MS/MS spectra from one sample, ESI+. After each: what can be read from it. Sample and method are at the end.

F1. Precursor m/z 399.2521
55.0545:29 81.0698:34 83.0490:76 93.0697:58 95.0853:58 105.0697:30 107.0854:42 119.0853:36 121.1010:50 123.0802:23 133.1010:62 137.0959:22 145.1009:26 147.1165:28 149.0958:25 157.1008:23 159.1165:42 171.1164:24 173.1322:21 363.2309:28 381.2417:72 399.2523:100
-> The ion is C25H35O4+. Confidence 1.00. RT 263 s.
Fragment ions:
  399.2523 = C25H35O4+ (precursor)
  381.2417 = C25H33O3+
  363.2309 = C25H31O2+
  173.1322 = C13H17+
  171.1164 = C13H15+
  159.1165 = C12H15+
  157.1008 = C12H13+
  149.0958 = C10H13O+
  147.1165 = C11H15+
  145.1009 = C11H13+
  137.0959 = C9H13O+
  133.1010 = C10H13+
  123.0802 = C8H11O+
  119.0853 = C9H11+
  107.0854 = C8H11+
  105.0697 = C8H9+
  95.0853 = C7H11+
  93.0697 = C7H9+
  83.0490 = C5H7O+
  81.0698 = C6H9+
  55.0545 = C4H7+

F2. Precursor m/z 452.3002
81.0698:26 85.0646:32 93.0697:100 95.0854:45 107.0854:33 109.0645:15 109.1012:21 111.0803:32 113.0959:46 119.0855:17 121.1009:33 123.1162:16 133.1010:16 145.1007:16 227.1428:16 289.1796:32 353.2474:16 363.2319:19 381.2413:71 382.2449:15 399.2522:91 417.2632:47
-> Ion C25H42NO6+, likely [M+NH4]+ of C25H38O6; structure open. Confidence 0.98. RT 264 s.
Fragment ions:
  417.2632 = C25H37O5+
  399.2522 = C25H35O4+
  381.2413 = C25H33O3+
  363.2319 = C25H31O2+
  353.2474 = C24H33O2+
  289.1796 = C18H25O3+
  227.1428 = C16H19O+
  145.1007 = C11H13+
  133.1010 = C10H13+
  123.1162 = C9H15+
  119.0855 = C9H11+
  113.0959 = C7H13O+
  111.0803 = C7H11O+
  109.1012 = C8H13+
  109.0645 = C7H9O+
  107.0854 = C8H11+
  95.0854 = C7H11+
  93.0697 = C7H9+
  85.0646 = C5H9O+
  81.0698 = C6H9+

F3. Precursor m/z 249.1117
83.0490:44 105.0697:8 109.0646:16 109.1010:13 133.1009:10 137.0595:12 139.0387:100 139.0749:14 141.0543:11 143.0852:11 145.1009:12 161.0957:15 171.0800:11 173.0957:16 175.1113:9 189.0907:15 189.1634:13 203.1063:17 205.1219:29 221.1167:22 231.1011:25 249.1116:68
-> The ion is C14H17O4+. Confidence 1.00. RT 264 s.
Fragment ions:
  249.1116 = C14H17O4+ (precursor)
  231.1011 = C14H15O3+
  221.1167 = C13H17O3+
  205.1219 = C13H17O2+
  203.1063 = C13H15O2+
  189.0907 = C12H13O2+
  175.1113 = C12H15O+
  173.0957 = C12H13O+
  171.0800 = C12H11O+
  161.0957 = C11H13O+
  145.1009 = C11H13+
  143.0852 = C11H11+
  141.0543 = C7H9O3+
  139.0749 = C8H11O2+
  139.0387 = C7H7O3+
  137.0595 = C8H9O2+
  133.1009 = C10H13+
  109.1010 = C8H13+
  109.0646 = C7H9O+
  105.0697 = C8H9+
  83.0490 = C5H7O+

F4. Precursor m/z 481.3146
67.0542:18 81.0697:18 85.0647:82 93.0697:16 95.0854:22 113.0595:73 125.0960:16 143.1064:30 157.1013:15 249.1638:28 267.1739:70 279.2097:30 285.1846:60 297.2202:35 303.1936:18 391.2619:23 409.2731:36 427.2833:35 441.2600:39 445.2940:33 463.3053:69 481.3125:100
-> Ion C27H45O7+, likely [M+H]+ of C27H44O7; structure open. Class: Steroids and steroid derivatives. Confidence 0.93. RT 267 s.
Fragment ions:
  481.3125 = C27H45O7+ (precursor)
  463.3053 = C27H43O6+
  445.2940 = C27H41O5+
  427.2833 = C27H39O4+
  409.2731 = C27H37O3+
  391.2619 = C27H35O2+
  249.1638 = C19H21+
  157.1013 = C12H13+
  143.1064 = C8H15O2+
  125.0960 = C8H13O+
  113.0595 = C6H9O2+
  95.0854 = C7H11+
  93.0697 = C7H9+
  85.0647 = C5H9O+
  81.0697 = C6H9+
  67.0542 = C5H7+

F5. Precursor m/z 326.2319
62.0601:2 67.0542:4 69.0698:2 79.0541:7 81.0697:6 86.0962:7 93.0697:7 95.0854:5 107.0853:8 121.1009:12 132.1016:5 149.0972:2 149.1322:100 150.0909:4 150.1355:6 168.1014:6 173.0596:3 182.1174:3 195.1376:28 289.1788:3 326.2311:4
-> The ion is C18H32NO4+. Confidence 1.00. RT 267 s.
Fragment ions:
  326.2311 = C18H32NO4+ (precursor)
  195.1376 = C12H19O2+
  168.1014 = C9H14NO2+
  150.0909 = C9H12NO+
  149.1322 = C11H17+
  132.1016 = C6H14NO2+
  107.0853 = C8H11+
  95.0854 = C7H11+
  93.0697 = C7H9+
  86.0962 = C5H12N+
  81.0697 = C6H9+
  79.0541 = C6H7+
  67.0542 = C5H7+

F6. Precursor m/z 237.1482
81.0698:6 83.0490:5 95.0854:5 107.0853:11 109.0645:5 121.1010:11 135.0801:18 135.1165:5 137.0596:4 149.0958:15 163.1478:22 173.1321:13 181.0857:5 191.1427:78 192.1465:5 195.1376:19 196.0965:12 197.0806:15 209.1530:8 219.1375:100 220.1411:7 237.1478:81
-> The ion is C14H21O3+. Confidence 1.00. RT 267 s.
Fragment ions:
  237.1478 = C14H21O3+ (precursor)
  219.1375 = C14H19O2+
  209.1530 = C13H21O2+
  195.1376 = C12H19O2+
  191.1427 = C13H19O+
  181.0857 = C10H13O3+
  173.1321 = C13H17+
  163.1478 = C12H19+
  149.0958 = C10H13O+
  137.0596 = C8H9O2+
  135.1165 = C10H15+
  135.0801 = C9H11O+
  109.0645 = C7H9O+
  107.0853 = C8H11+
  95.0854 = C7H11+
  83.0490 = C5H7O+
  81.0698 = C6H9+

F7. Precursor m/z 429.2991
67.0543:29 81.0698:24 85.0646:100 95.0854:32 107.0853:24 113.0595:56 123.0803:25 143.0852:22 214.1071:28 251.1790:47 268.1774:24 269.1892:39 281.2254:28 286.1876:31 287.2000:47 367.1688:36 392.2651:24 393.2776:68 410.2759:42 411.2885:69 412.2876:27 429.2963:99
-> Not annotated. RT 267 s.

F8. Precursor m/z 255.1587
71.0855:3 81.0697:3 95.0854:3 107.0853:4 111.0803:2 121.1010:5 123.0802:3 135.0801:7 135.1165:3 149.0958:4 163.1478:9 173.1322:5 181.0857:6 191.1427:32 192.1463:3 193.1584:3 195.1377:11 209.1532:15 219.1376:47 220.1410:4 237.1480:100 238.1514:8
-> Ion C14H23O4+, likely [M+H]+ of C14H22O4; structure open. Confidence 0.95. RT 268 s.
Fragment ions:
  237.1480 = C14H21O3+
  219.1376 = C14H19O2+
  209.1532 = C13H21O2+
  195.1377 = C12H19O2+
  191.1427 = C13H19O+
  181.0857 = C10H13O3+
  173.1322 = C13H17+
  163.1478 = C12H19+
  149.0958 = C10H13O+
  135.0801 = C9H11O+
  107.0853 = C8H11+

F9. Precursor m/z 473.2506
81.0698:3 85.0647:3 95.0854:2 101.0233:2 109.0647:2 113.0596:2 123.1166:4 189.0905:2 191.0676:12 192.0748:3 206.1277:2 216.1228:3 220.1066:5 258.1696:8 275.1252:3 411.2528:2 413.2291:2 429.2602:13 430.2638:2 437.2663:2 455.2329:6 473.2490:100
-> Ion C25H38NaO7+, likely [M+Na]+ of C25H38O7; structure open. Confidence 0.93. RT 269 s.
Fragment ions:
  473.2490 = C25H38NaO7+ (precursor)
  429.2602 = C24H38NaO5+
  413.2291 = C23H34NaO5+
  275.1252 = C14H20NaO4+
  191.0676 = C9H12NaO3+
  189.0905 = C12H13O2+
  123.1166 = C9H15+
  113.0596 = C6H9O2+
  109.0647 = C7H9O+
  101.0233 = C4H5O3+
  95.0854 = C7H11+
  85.0647 = C5H9O+
  81.0698 = C6H9+

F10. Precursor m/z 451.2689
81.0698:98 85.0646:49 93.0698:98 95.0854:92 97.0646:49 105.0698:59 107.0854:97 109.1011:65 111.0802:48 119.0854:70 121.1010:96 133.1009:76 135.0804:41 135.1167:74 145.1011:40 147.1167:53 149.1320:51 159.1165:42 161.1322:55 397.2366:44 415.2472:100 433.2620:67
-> No confident match or formula. RT 269 s.

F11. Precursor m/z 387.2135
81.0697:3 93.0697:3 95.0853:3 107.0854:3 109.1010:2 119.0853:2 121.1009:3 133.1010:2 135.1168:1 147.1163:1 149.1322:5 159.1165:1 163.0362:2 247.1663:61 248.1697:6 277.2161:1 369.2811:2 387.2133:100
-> Ion C21H32NaO5+, likely [M+Na]+ of C21H32O5; structure open. Confidence 0.93. RT 271 s.
Chance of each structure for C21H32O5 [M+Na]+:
  Talarolutin B, CC1CC(=O)C2=C(O1)OC1(C)CCC3C(C)(C)C(O)CC(O)C3(C)C1C2 (0.20)
  Tricycloalternarene 6a, CC(CCC(O)C(C)(C)O)C1=CCC2(C)OC3=C(CC12)C(=O)CCC3O (0.11)
  Tricycloalternarene E, CC(CO)CCCC(C)C1=CCC2(C)OC3=C(CC12O)C(=O)C(O)CC3 (0.11)
  Tricycloalternarene 6b, CC(CCC(O)C(C)(C)O)C1=CCC2(C)OC3=C(CC12)C(=O)C(O)CC3 (0.08)
  not listed (0.50)
Fragment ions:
  387.2133 = C21H32NaO5+ (precursor)
  247.1663 = C14H24NaO2+
  149.1322 = C11H17+
  107.0854 = C8H11+
  95.0853 = C7H11+
  93.0697 = C7H9+
  81.0697 = C6H9+

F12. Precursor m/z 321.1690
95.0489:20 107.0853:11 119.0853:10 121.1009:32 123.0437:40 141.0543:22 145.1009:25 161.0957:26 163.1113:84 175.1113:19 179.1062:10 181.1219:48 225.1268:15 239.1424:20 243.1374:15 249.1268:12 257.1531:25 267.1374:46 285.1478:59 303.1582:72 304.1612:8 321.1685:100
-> Ion C18H25O5+, likely [M+H]+ of C18H24O5; structure open. Confidence 0.97. RT 271 s.
Chance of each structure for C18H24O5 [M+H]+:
  CC12CCC3C(CCC4(O)C(O)C(=O)C=CC34O)C1CCC2=O (0.04)
  Tricycloalternarene L, CC(CCC(=O)O)C1=CCC2(C)OC3=C(CC12)C(=O)CCC3O (0.03)
  Tricycloalternarene a, CC(CCC(=O)O)C1=CCC2(C)OC3=C(CC12)C(=O)C(O)CC3 (0.03)
  not listed (0.90)
Fragment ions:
  321.1685 = C18H25O5+ (precursor)
  303.1582 = C18H23O4+
  285.1478 = C18H21O3+
  267.1374 = C18H19O2+
  257.1531 = C17H21O2+
  249.1268 = C18H17O+
  243.1374 = C16H19O2+
  239.1424 = C17H19O+
  225.1268 = C16H17O+
  181.1219 = C11H17O2+
  179.1062 = C11H15O2+
  175.1113 = C12H15O+
  163.1113 = C11H15O+
  161.0957 = C11H13O+
  145.1009 = C11H13+
  141.0543 = C7H9O3+
  123.0437 = C7H7O2+
  119.0853 = C9H11+
  107.0853 = C8H11+
  95.0489 = C6H7O+

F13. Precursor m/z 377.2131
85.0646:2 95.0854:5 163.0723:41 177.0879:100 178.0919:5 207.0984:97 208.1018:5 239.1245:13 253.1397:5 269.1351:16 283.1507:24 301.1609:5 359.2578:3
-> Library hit: COCN(CO)c1nc(N(COC)COC)nc(N(COC)COC)n1; C14H28N6O6; [M+H]+. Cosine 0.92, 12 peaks. RT 272 s.
Fragment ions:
  301.1609 = C11H21N6O4+
  283.1507 = C11H19N6O3+
  253.1397 = C9H21N2O6+
  207.0984 = C8H11N6O+
  177.0879 = C7H9N6+
  163.0723 = C6H7N6+
  95.0854 = C7H11+
  85.0646 = C5H9O+

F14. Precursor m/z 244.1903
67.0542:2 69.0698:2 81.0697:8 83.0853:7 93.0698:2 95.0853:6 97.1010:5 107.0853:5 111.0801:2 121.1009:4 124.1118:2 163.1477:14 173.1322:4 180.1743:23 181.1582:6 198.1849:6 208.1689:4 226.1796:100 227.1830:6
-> Ion C13H26NO3+, likely [M+H]+ of C13H25NO3; structure open. Class: Fatty Acyls. Confidence 0.99. RT 272 s.
Chance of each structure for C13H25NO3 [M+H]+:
  13-amino-13-oxotridecanoic acid, NC(=O)CCCCCCCCCCCC(=O)O (in silico) (0.21)
  not listed (0.79)
Fragment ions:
  226.1796 = C13H24NO2+
  208.1689 = C13H22NO+
  198.1849 = C12H24NO+
  181.1582 = C12H21O+
  180.1743 = C12H22N+
  173.1322 = C13H17+
  163.1477 = C12H19+
  107.0853 = C8H11+
  97.1010 = C7H13+
  95.0853 = C7H11+
  83.0853 = C6H11+
  81.0697 = C6H9+

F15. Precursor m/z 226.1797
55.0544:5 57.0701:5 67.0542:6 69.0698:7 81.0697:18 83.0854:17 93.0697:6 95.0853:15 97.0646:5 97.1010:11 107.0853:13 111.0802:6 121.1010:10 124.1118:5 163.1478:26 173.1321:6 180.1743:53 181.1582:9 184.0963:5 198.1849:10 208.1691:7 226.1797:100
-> The ion is C13H24NO2+. Confidence 1.00. RT 272 s.
Fragment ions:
  226.1797 = C13H24NO2+ (precursor)
  208.1691 = C13H22NO+
  198.1849 = C12H24NO+
  181.1582 = C12H21O+
  180.1743 = C12H22N+
  173.1321 = C13H17+
  163.1478 = C12H19+
  124.1118 = C8H14N+
  111.0802 = C7H11O+
  107.0853 = C8H11+
  97.1010 = C7H13+
  97.0646 = C6H9O+
  95.0853 = C7H11+
  93.0697 = C7H9+
  83.0854 = C6H11+
  81.0697 = C6H9+
  69.0698 = C5H9+
  67.0542 = C5H7+
  57.0701 = C4H9+
  55.0544 = C4H7+

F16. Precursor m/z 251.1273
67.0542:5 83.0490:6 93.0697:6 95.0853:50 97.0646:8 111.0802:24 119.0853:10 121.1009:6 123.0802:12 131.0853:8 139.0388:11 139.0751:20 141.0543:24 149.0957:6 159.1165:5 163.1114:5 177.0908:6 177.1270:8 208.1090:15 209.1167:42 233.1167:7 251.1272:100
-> Ion C14H19O4+, likely [M+H]+ of C14H18O4; structure open. Confidence 0.82. RT 274 s.
Fragment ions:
  251.1272 = C14H19O4+ (precursor)
  233.1167 = C14H17O3+
  209.1167 = C12H17O3+
  208.1090 = C12H16O3+•
  177.1270 = C12H17O+
  177.0908 = C11H13O2+
  163.1114 = C11H15O+
  159.1165 = C12H15+
  149.0957 = C10H13O+
  141.0543 = C7H9O3+
  139.0751 = C8H11O2+
  139.0388 = C7H7O3+
  131.0853 = C10H11+
  123.0802 = C8H11O+
  119.0853 = C9H11+
  111.0802 = C7H11O+
  97.0646 = C6H9O+
  95.0853 = C7H11+
  93.0697 = C7H9+
  83.0490 = C5H7O+
  67.0542 = C5H7+

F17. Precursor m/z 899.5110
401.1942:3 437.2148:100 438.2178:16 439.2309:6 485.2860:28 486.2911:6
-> Unassigned. RT 276 s.

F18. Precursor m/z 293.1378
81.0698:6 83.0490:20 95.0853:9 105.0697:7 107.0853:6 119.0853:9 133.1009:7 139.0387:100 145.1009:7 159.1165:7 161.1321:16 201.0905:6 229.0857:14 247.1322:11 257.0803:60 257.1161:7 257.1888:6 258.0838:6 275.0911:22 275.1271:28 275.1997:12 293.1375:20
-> The ion is C16H21O5+. Confidence 0.98. RT 276 s.
Fragment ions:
  293.1375 = C16H21O5+ (precursor)
  275.1271 = C16H19O4+
  257.1161 = C16H17O3+
  247.1322 = C15H19O3+
  229.0857 = C14H13O3+
  201.0905 = C13H13O2+
  161.1321 = C12H17+
  159.1165 = C12H15+
  145.1009 = C11H13+
  139.0387 = C7H7O3+
  133.1009 = C10H13+
  119.0853 = C9H11+
  107.0853 = C8H11+
  105.0697 = C8H9+
  95.0853 = C7H11+
  83.0490 = C5H7O+
  81.0698 = C6H9+

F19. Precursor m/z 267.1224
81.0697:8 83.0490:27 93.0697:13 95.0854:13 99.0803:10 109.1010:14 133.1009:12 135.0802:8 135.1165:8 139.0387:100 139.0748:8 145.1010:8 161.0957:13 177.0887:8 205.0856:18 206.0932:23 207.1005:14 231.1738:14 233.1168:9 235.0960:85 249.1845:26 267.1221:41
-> Ion C14H19O5+, likely [M+H]+ of C14H18O5; structure open. Confidence 0.97. RT 277 s.
Fragment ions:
  267.1221 = C14H19O5+ (precursor)
  235.0960 = C13H15O4+
  207.1005 = C12H15O3+
  206.0932 = C12H14O3+•
  205.0856 = C12H13O3+
  161.0957 = C11H13O+
  145.1010 = C11H13+
  139.0748 = C8H11O2+
  139.0387 = C7H7O3+
  135.1165 = C10H15+
  135.0802 = C9H11O+
  133.1009 = C10H13+
  109.1010 = C8H13+
  99.0803 = C6H11O+
  95.0854 = C7H11+
  93.0697 = C7H9+
  83.0490 = C5H7O+
  81.0697 = C6H9+

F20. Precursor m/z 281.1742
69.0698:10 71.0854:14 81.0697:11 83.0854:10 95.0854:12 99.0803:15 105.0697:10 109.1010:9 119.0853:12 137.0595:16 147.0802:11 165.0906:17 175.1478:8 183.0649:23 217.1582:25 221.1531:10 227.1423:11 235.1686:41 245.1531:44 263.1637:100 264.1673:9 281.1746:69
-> Ion C16H25O4+, likely [M+H]+ of C16H24O4; structure open. Confidence 0.75. RT 277 s.
Chance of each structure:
  CC1CCCC=CC2CC(O)CC2C(O)C=CC(=O)O1 as [M+H]+ (0.48)
  13,14-dihydro-15-keto-tetranor Prostaglandin D2, CCCCCC(=O)CCC1C(=O)CC(O)C1CCC(=O)O as [M+H-H2O]+ (0.06)
  CCCCCC(O)C=CC1=C(CCC(=O)O)C(=O)CC1 as [M+H]+ (0.03)
  not listed (0.43)
Fragment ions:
  281.1746 = C16H25O4+ (precursor)
  263.1637 = C16H23O3+
  245.1531 = C16H21O2+
  235.1686 = C15H23O2+
  227.1423 = C16H19O+
  221.1531 = C14H21O2+
  217.1582 = C15H21O+
  183.0649 = C9H11O4+
  175.1478 = C13H19+
  165.0906 = C10H13O2+
  147.0802 = C10H11O+
  137.0595 = C8H9O2+
  119.0853 = C9H11+
  109.1010 = C8H13+
  105.0697 = C8H9+
  99.0803 = C6H11O+
  95.0854 = C7H11+
  83.0854 = C6H11+
  81.0697 = C6H9+
  71.0854 = C5H11+
  69.0698 = C5H9+

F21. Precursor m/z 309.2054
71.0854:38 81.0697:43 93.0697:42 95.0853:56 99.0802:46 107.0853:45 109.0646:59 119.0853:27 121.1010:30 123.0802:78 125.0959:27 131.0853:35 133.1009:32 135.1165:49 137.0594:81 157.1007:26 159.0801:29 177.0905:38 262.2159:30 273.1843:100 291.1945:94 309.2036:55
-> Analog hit: FA 18:2;O3 | [M+H-H2O]+ | delta -2.0157 | -H2. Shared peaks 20, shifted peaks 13. Ion formula C18H29O4+. The formula is firmer than the structure. RT 277 s.
Fragment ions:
  309.2036 = C18H29O4+ (precursor)
  291.1945 = C18H27O3+
  273.1843 = C18H25O2+
  157.1007 = C12H13+
  135.1165 = C10H15+
  133.1009 = C10H13+
  131.0853 = C10H11+
  125.0959 = C8H13O+
  123.0802 = C8H11O+
  119.0853 = C9H11+
  109.0646 = C7H9O+
  107.0853 = C8H11+
  95.0853 = C7H11+
  93.0697 = C7H9+
  81.0697 = C6H9+

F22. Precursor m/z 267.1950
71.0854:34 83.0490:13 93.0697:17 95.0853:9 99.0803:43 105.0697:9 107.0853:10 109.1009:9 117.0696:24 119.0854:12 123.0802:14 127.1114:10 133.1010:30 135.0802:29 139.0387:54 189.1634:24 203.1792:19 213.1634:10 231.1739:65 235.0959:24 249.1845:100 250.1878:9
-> Ion C16H27O3+, likely [M+H]+ of C16H26O3; structure open. Confidence 0.79. RT 279 s.
Fragment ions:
  249.1845 = C16H25O2+
  231.1739 = C16H23O+
  213.1634 = C16H21+
  203.1792 = C15H23+
  189.1634 = C14H21+
  139.0387 = C7H7O3+
  135.0802 = C9H11O+
  133.1010 = C10H13+
  127.1114 = C8H15O+
  123.0802 = C8H11O+
  119.0854 = C9H11+
  117.0696 = C9H9+
  109.1009 = C8H13+
  107.0853 = C8H11+
  105.0697 = C8H9+
  99.0803 = C6H11O+
  95.0853 = C7H11+
  93.0697 = C7H9+
  83.0490 = C5H7O+
  71.0854 = C5H11+

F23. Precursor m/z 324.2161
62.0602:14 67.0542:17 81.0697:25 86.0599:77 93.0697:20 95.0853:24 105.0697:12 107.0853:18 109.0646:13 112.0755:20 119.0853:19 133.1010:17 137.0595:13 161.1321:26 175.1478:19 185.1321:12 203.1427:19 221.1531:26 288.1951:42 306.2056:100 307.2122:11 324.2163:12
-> The ion is C18H30NO4+. Confidence 0.99. RT 279 s.
Fragment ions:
  324.2163 = C18H30NO4+ (precursor)
  306.2056 = C18H28NO3+
  288.1951 = C18H26NO2+
  221.1531 = C14H21O2+
  203.1427 = C14H19O+
  175.1478 = C13H19+
  161.1321 = C12H17+
  137.0595 = C8H9O2+
  133.1010 = C10H13+
  119.0853 = C9H11+
  112.0755 = C6H10NO+
  109.0646 = C7H9O+
  107.0853 = C8H11+
  105.0697 = C8H9+
  95.0853 = C7H11+
  93.0697 = C7H9+
  86.0599 = C4H8NO+
  81.0697 = C6H9+
  67.0542 = C5H7+
  62.0602 = C2H8NO+

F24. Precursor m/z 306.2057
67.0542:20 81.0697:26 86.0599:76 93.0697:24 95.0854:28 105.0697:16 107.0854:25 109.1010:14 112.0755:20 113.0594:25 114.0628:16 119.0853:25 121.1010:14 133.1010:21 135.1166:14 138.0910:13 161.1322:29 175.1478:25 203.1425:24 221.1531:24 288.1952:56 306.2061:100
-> The ion is C18H28NO3+. Confidence 1.00. RT 280 s.
Fragment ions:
  306.2061 = C18H28NO3+ (precursor)
  288.1952 = C18H26NO2+
  221.1531 = C14H21O2+
  203.1425 = C14H19O+
  175.1478 = C13H19+
  161.1322 = C12H17+
  138.0910 = C8H12NO+
  135.1166 = C10H15+
  133.1010 = C10H13+
  119.0853 = C9H11+
  113.0594 = C6H9O2+
  112.0755 = C6H10NO+
  109.1010 = C8H13+
  107.0854 = C8H11+
  105.0697 = C8H9+
  95.0854 = C7H11+
  93.0697 = C7H9+
  86.0599 = C4H8NO+
  81.0697 = C6H9+
  67.0542 = C5H7+

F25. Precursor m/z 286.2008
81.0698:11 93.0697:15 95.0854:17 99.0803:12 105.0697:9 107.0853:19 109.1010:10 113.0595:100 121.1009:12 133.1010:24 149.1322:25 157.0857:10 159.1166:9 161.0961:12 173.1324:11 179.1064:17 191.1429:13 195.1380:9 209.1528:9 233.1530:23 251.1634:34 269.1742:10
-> The ion is C15H28NO4+. Confidence 0.99. RT 282 s.
Fragment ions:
  269.1742 = C15H25O4+
  251.1634 = C15H23O3+
  233.1530 = C15H21O2+
  209.1528 = C13H21O2+
  195.1380 = C12H19O2+
  191.1429 = C13H19O+
  173.1324 = C13H17+
  159.1166 = C12H15+
  157.0857 = C8H13O3+
  149.1322 = C11H17+
  133.1010 = C10H13+
  113.0595 = C6H9O2+
  109.1010 = C8H13+
  107.0853 = C8H11+
  105.0697 = C8H9+
  99.0803 = C6H11O+
  95.0854 = C7H11+
  93.0697 = C7H9+
  81.0698 = C6H9+

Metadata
Organism: Alternaria
MS platform: Q Exactive
Extract: ethyl acetate
Time: 3 weeks
Material: fungal culture extract
Method: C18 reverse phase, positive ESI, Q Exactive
Dataset: Chemical and Genetic Fungal Diversity
